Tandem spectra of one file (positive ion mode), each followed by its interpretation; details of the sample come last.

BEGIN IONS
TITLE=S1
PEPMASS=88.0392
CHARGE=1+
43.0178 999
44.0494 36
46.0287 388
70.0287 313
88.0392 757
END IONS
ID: Ion formula C3H6NO2+; adduct and structure open. Possibly formed in the source. Eluted at 11.8 min. Collision energy 50.
Peak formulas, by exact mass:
43.0178 = C2H3O+
46.0287 = CH4NO+
70.0287 = C3H4NO+
88.0392 = C3H6NO2+ (precursor)

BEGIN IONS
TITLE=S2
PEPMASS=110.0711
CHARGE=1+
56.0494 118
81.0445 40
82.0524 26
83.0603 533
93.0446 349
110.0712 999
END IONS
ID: Ion formula C5H8N3+; adduct and structure open. Possibly formed in the source. Eluted at 11.8 min. Collision energy 50.
Peak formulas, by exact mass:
56.0494 = C3H6N+
81.0445 = C4H5N2+
83.0603 = C4H7N2+
93.0446 = C5H5N2+
110.0712 = C5H8N3+ (precursor)

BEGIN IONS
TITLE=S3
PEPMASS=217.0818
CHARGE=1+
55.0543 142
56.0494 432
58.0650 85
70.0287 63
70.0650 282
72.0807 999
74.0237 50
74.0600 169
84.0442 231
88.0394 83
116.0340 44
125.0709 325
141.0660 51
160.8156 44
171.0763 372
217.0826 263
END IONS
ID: Ion formula C8H13N2O5+; adduct and structure open. Class: Carboxylic acids and derivatives. Eluted at 11.8 min. Collision energy 50.
Peak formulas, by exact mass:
55.0543 = C4H7+
56.0494 = C3H6N+
58.0650 = C3H8N+
70.0287 = C3H4NO+
70.0650 = C4H8N+
72.0807 = C4H10N+
74.0237 = C2H4NO2+
74.0600 = C3H8NO+
84.0442 = C4H6NO+
88.0394 = C3H6NO2+
116.0340 = C4H6NO3+
125.0709 = C6H9N2O+
141.0660 = C6H9N2O2+
171.0763 = C7H11N2O3+
217.0826 = C8H13N2O5+ (precursor)
Chance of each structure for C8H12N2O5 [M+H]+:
CC=C(N)C(=O)NC(CC(=O)O)C(=O)O (in silico): 7%
NC(CCC1=NC(C(=O)O)CO1)C(=O)O: 5%
other: 88%

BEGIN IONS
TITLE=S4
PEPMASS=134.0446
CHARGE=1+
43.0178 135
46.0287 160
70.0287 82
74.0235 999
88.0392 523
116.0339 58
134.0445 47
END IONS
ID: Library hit: Aspartic acid; C4H7NO4; [M+H]+; OC(=O)C(N)CC(=O)O. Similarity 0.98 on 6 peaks. Eluted at 11.8 min. Collision energy 50.
Peak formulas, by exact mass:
43.0178 = C2H3O+
46.0287 = CH4NO+
70.0287 = C3H4NO+
74.0235 = C2H4NO2+
88.0392 = C3H6NO2+
116.0339 = C4H6NO3+
134.0445 = C4H8NO4+ (precursor)

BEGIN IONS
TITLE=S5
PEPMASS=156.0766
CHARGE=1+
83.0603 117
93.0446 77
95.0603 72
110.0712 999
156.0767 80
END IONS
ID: histidine, C6H9N3O2, [M+H]+, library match (level 2). SMILES NC(Cc1cnc[nH]1)C(=O)O. (Organic acids and derivatives / Carboxylic acids and derivatives). Eluted at 11.9 min. Collision energy 50.
Peak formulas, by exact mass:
83.0603 = C4H7N2+
93.0446 = C5H5N2+
95.0603 = C5H7N2+
110.0712 = C5H8N3+ histidine immonium
156.0767 = C6H10N3O2+ (precursor)

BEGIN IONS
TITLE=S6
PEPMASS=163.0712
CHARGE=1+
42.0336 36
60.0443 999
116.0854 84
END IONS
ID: Ion C5H11N2O4+, likely [M+H]+ of C5H10N2O4; structure open. Class: Carboxylic acids and derivatives. Eluted at 11.9 min. Collision energy 50.
Peak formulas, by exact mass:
60.0443 = C2H6NO+
Chance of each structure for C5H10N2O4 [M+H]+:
Serylglycine, NC(CO)C(=O)NCC(=O)O: 34%
Glycyl-serine, NCC(=O)NC(CO)C(=O)O: 3%
other: 63%

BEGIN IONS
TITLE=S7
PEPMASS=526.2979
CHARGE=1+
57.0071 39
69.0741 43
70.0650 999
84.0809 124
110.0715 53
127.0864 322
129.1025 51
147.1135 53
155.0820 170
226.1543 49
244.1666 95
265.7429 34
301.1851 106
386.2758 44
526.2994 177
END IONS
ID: Ion C23H40N7O7+, likely [M+H]+ of C23H39N7O7; structure open. Class: Polypeptides. Eluted at 11.9 min. Collision energy 50.
Peak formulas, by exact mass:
70.0650 = C4H8N+
84.0809 = C5H10N+
110.0715 = C5H8N3+
127.0864 = C6H11N2O+
129.1025 = C6H13N2O+
147.1135 = C6H15N2O2+
155.0820 = C7H11N2O2+
226.1543 = C11H20N3O2+
301.1851 = C11H23N7O3+•
386.2758 = C18H36N5O4+
526.2994 = C23H40N7O7+ (precursor)
Chance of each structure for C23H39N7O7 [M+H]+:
CC(NC(=O)C1CCCN1C(=O)CN)C(=O)NCC(=O)N1CCCC1C(=O)NC(CCCCN)C(=O)O (in silico): 12%
other: 88%

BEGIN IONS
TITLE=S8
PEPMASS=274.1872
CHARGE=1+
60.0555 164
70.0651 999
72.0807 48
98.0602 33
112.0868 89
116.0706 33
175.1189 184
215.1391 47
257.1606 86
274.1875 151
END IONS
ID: Ion C11H24N5O3+, likely [M+H]+ of C11H23N5O3; structure open. Class: Carboxylic acids and derivatives. Eluted at 11.9 min. Collision energy 50.
Peak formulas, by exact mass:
70.0651 = C4H8N+
72.0807 = C4H10N+
112.0868 = C5H10N3+
175.1189 = C6H15N4O2+
215.1391 = C10H19N2O3+
257.1606 = C11H21N4O3+
274.1875 = C11H24N5O3+ (precursor)
Chance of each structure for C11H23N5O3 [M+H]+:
Arg-Val, CC(C)C(NC(=O)C(N)CCCNC(=N)N)C(=O)O: 16%
other: 84%

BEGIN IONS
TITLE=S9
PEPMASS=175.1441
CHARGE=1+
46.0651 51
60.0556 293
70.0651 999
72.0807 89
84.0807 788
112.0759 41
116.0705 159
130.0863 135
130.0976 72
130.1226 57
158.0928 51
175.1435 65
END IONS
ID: Ion formula C8H19N2O2+; adduct and structure open. Class: Carboxylic acids and derivatives. Eluted at 11.9 min. Collision energy 50.
Peak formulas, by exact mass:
46.0651 = C2H8N+
70.0651 = C4H8N+
72.0807 = C4H10N+
84.0807 = C5H10N+
112.0759 = C6H10NO+
116.0705 = C5H10NO2+
130.0863 = C6H12NO2+
130.1226 = C7H16NO+
175.1435 = C8H19N2O2+ (precursor)

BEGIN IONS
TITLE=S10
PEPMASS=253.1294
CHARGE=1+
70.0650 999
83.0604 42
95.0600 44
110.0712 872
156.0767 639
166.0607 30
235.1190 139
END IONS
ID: Ion formula C11H17N4O3+; adduct and structure open. Class: Carboxylic acids and derivatives. Eluted at 11.9 min. Collision energy 50.
Peak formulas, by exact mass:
70.0650 = C4H8N+
83.0604 = C4H7N2+
95.0600 = C5H7N2+
110.0712 = C5H8N3+
156.0767 = C6H10N3O2+
235.1190 = C11H15N4O2+

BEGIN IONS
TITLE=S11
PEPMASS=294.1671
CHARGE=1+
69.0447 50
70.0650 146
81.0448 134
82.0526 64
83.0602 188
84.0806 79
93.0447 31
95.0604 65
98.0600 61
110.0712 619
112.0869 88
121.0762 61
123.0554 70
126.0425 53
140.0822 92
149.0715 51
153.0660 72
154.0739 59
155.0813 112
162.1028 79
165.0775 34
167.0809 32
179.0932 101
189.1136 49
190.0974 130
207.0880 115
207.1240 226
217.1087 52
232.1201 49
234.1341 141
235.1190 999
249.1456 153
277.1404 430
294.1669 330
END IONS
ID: Ion C12H20N7O2+, likely [M+H]+ of C12H19N7O2; structure open. Class: Carboxylic acids and derivatives. Eluted at 11.9 min. Collision energy 50.
Peak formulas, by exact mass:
69.0447 = C3H5N2+
70.0650 = C4H8N+
81.0448 = C4H5N2+
83.0602 = C4H7N2+
84.0806 = C5H10N+
95.0604 = C5H7N2+
98.0600 = C5H8NO+
110.0712 = C5H8N3+
112.0869 = C5H10N3+
121.0762 = C7H9N2+
123.0554 = C6H7N2O+
140.0822 = C6H10N3O+
149.0715 = C8H9N2O+
153.0660 = C7H9N2O2+
155.0813 = C7H11N2O2+
162.1028 = C9H12N3+
179.0932 = C8H11N4O+
189.1136 = C10H13N4+
190.0974 = C10H12N3O+
207.0880 = C9H11N4O2+
207.1240 = C10H15N4O+
217.1087 = C11H13N4O+
232.1201 = C11H14N5O+
234.1341 = C11H16N5O+
235.1190 = C11H15N4O2+
249.1456 = C11H17N6O+
277.1404 = C12H17N6O2+
294.1669 = C12H20N7O2+ (precursor)

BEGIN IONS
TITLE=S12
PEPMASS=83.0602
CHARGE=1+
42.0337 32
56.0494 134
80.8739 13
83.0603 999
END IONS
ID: Ion C4H7N2+, likely [M+H]+ of C4H6N2; structure open. Eluted at 11.9 min. Collision energy 50.
Peak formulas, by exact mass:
42.0337 = C2H4N+
56.0494 = C3H6N+
83.0603 = C4H7N2+ (precursor)
Chance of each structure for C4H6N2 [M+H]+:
Fomepizole, Cc1cn[nH]c1: 24%
1-Methylimidazole, Cn1ccnc1: 9%
4-methylimidazole, Cc1cnc[nH]1: 3%
other: 64%

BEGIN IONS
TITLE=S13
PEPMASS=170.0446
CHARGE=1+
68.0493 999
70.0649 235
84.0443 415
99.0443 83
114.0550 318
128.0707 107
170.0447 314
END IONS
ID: Ion formula C7H8NO4+; adduct and structure open. Possibly formed in the source. Eluted at 11.9 min. Collision energy 50.
Peak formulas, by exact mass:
68.0493 = C4H6N+
70.0649 = C4H8N+
84.0443 = C4H6NO+
99.0443 = C5H7O2+
114.0550 = C5H8NO2+
170.0447 = C7H8NO4+ (precursor)

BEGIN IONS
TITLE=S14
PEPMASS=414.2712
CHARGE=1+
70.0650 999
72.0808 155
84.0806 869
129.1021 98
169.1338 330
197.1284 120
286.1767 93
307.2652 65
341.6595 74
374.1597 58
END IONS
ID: Ion C19H36N5O5+, likely [M+H]+ of C19H35N5O5; structure open. Class: Polypeptides. Eluted at 12.0 min. Collision energy 50.
Peak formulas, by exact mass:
70.0650 = C4H8N+
72.0808 = C4H10N+
84.0806 = C5H10N+
129.1021 = C6H13N2O+
169.1338 = C9H17N2O+
197.1284 = C10H17N2O2+
286.1767 = C13H24N3O4+
Chance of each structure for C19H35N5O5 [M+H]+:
CC(NC(=O)C(NC(=O)C1CCCN1C(=O)C(N)CCCCN)C(C)C)C(=O)O (in silico): 20%
other: 80%

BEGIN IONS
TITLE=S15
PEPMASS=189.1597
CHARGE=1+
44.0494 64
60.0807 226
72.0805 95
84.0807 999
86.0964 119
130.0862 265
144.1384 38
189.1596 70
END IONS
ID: Putatively Nepsilon,nepsilon,nepsilon-trimethyllysine (C9H20N2O2, [M+H]+): NC(CCCC[N+](C)(C)C)C(=O)[O-]. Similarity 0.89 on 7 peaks. Eluted at 12.0 min. Collision energy 50.
Peak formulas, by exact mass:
60.0807 = C3H10N+ protonated trimethylamine
84.0807 = C5H10N+
86.0964 = C5H12N+
130.0862 = C6H12NO2+
144.1384 = C8H18NO+
189.1596 = C9H21N2O2+ (precursor)

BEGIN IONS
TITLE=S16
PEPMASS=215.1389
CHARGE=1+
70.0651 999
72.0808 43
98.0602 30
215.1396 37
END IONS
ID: Ion formula C10H19N2O3+; adduct and structure open. Possibly formed in the source. Eluted at 12.0 min. Collision energy 50.
Peak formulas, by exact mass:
70.0651 = C4H8N+
72.0808 = C4H10N+
215.1396 = C10H19N2O3+ (precursor)

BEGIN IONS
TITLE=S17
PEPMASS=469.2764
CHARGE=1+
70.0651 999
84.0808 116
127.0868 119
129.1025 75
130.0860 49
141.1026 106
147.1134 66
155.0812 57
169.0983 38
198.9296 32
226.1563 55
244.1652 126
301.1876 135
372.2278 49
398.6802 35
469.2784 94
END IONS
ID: Ion C21H37N6O6+, likely [M+H]+ of C21H36N6O6; structure open. Class: Polypeptides. Eluted at 12.0 min. Collision energy 50.
Peak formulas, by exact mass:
70.0651 = C4H8N+
84.0808 = C5H10N+
127.0868 = C6H11N2O+
129.1025 = C6H13N2O+
130.0860 = C6H12NO2+
141.1026 = C7H13N2O+
147.1134 = C6H15N2O2+
155.0812 = C7H11N2O2+
244.1652 = C11H22N3O3+
301.1876 = C13H25N4O4+
469.2784 = C21H37N6O6+ (precursor)
Chance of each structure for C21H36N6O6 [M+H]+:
CC(NC(=O)C1CCCN1)C(=O)NCC(=O)N1CCCC1C(=O)NC(CCCCN)C(=O)O (in silico): 22%
other: 78%

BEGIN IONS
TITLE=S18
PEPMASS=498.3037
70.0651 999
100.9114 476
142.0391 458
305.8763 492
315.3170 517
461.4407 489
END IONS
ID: No confident match or formula. Eluted at 12.0 min. Collision energy 50.

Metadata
Organism: Escherichia coli
Mass spectrometer: Thermo Orbitrap Exploris 240
This injection: material: culture supernatant; strain: clinical isolate; dose: 4x MIC; time: 0 h
Title: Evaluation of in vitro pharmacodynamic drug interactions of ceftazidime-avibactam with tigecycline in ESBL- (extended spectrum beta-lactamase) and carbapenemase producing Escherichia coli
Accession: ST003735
